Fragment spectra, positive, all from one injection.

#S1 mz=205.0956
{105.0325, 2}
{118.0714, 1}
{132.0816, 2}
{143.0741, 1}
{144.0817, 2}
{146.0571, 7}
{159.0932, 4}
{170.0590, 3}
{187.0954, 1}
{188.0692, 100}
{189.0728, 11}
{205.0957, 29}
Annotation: Ion formula C11H13N2O2+; adduct and structure open. Class: Indoles and derivatives. Elutes at 1.1 min.
Annotated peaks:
159.0932 C10H11N2+ loss of CH2O2
188.0692 C11H10NO2+ loss of NH3
205.0957 C11H13N2O2+ precursor

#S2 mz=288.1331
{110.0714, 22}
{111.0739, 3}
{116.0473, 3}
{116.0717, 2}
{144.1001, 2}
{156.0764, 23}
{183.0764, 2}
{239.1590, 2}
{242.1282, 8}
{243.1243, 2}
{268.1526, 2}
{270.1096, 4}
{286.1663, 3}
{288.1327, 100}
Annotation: Ion formula C15H18N3O3+; adduct and structure open. Class: Carboxylic acids and derivatives. Elutes at 2.0 min.
Annotated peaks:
110.0714 C5H8N3+
116.0717 C5H10NO2+
156.0764 C6H10N3O2+
183.0764 C8H11N2O3+
242.1282 C14H16N3O+ loss of CH2O2
288.1327 C15H18N3O3+ precursor

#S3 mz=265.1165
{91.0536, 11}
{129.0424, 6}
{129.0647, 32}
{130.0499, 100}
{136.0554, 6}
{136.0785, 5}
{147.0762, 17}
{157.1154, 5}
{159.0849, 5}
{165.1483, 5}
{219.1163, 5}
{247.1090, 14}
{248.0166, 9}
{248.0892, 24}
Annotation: Formula C13H16N2O4, ion [M+H]+. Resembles Phenylacetylglutamine (O=C(N)CCC(NC(=O)Cc1ccccc1)C(=O)O) but not peak for peak; possibly an isomer. Belongs to Organic acids and derivatives / Carboxylic acids and derivatives. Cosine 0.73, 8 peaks. Elutes at 2.1 min.
Annotated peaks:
91.0536 C7H7+
129.0647 C5H9N2O2+
130.0499 C5H8NO3+
147.0762 C5H11N2O3+
247.1090 C13H15N2O3+ loss of H2O
248.0892 C13H14NO4+ loss of NH3

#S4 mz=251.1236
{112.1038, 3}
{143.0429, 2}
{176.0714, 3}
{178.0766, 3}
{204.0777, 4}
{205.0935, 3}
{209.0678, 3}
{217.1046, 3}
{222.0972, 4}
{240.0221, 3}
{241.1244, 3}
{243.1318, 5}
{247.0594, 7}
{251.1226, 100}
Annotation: Not annotated. Elutes at 2.2 min.

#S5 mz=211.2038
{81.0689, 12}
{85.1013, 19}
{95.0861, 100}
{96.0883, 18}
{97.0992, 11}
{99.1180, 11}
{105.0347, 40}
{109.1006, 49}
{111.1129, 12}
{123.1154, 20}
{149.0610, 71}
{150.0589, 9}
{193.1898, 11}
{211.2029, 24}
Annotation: Ion formula C14H27O+; adduct and structure open. Elutes at 7.0 min.
Annotated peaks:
81.0689 C6H9+
85.1013 C6H13+
95.0861 C7H11+
99.1180 C7H15+
109.1006 C8H13+
123.1154 C9H15+ loss of C5H12O

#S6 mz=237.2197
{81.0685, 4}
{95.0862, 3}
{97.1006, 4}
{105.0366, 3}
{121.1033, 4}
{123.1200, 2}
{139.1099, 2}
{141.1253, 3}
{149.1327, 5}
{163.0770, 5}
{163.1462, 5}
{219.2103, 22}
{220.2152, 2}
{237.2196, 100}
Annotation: Ion formula C16H29O+; adduct and structure open. Elutes at 7.1 min.
Annotated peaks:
81.0685 C6H9+
95.0862 C7H11+
97.1006 C7H13+
149.1327 C11H17+ loss of C5H12O
219.2103 C16H27+ loss of H2O
237.2196 C16H29O+ precursor

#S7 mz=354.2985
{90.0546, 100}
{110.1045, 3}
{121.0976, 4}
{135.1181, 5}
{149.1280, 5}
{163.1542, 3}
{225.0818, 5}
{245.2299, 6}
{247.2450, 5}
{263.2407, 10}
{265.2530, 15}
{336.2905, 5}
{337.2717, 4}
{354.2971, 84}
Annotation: Ion C21H40NO3+, likely [M+H]+ of C21H39NO3; structure open. Class: Carboxylic acids and derivatives. Elutes at 7.1 min.
Annotated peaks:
90.0546 C3H8NO2+
135.1181 C10H15+
247.2450 C18H31+
265.2530 C18H33O+ loss of C3H7NO2
336.2905 C21H38NO2+ loss of H2O
337.2717 C21H37O3+ loss of NH3
354.2971 C21H40NO3+ precursor

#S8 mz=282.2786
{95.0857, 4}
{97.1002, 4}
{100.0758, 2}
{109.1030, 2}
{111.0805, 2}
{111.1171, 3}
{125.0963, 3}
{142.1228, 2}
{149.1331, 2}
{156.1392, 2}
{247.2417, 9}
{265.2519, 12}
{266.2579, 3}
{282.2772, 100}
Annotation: Ion formula C18H36NO+; adduct and structure open. Elutes at 7.2 min.
Annotated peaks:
95.0857 C7H11+
97.1002 C7H13+
100.0758 C5H10NO+
109.1030 C8H13+
111.0805 C7H11O+
111.1171 C8H15+
125.0963 C8H13O+
142.1228 C8H16NO+
149.1331 C11H17+
156.1392 C9H18NO+
247.2417 C18H31+ loss of H2O + NH3
265.2519 C18H33O+ loss of NH3
282.2772 C18H36NO+ precursor

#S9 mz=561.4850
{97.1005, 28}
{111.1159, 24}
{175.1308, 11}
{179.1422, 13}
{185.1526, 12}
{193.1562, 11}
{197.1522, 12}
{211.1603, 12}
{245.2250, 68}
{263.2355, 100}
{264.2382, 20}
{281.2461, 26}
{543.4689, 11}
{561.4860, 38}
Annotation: Ion formula C36H65O4+; adduct and structure open. Class: Fatty Acyls. Elutes at 7.3 min.
Annotated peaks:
97.1005 C7H13+
111.1159 C8H15+
179.1422 C12H19O+
185.1526 C11H21O2+
197.1522 C12H21O2+
245.2250 C18H29+
263.2355 C18H31O+
281.2461 C18H33O2+
561.4860 C36H65O4+ precursor

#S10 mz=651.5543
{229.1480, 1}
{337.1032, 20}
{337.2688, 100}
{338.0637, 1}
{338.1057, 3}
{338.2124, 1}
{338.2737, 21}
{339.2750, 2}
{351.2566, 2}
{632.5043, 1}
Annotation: Ion C38H76NaO6+, likely [2M+Na]+ of C19H38O3; structure open. Class: Fatty Acyls. Another ion of the same compound would help confirm this. Elutes at 7.9 min.
Annotated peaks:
337.2688 C19H38NaO3+

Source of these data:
Source: Homo sapiens
Mass spectrometer: maXis
Preparation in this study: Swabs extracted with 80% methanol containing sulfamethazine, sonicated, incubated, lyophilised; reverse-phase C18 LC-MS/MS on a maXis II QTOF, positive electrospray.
Clinical group: deceased
Extract: 80% methanol
Material: skin swab
Treatment: decomposition of donor body outdoors
Method: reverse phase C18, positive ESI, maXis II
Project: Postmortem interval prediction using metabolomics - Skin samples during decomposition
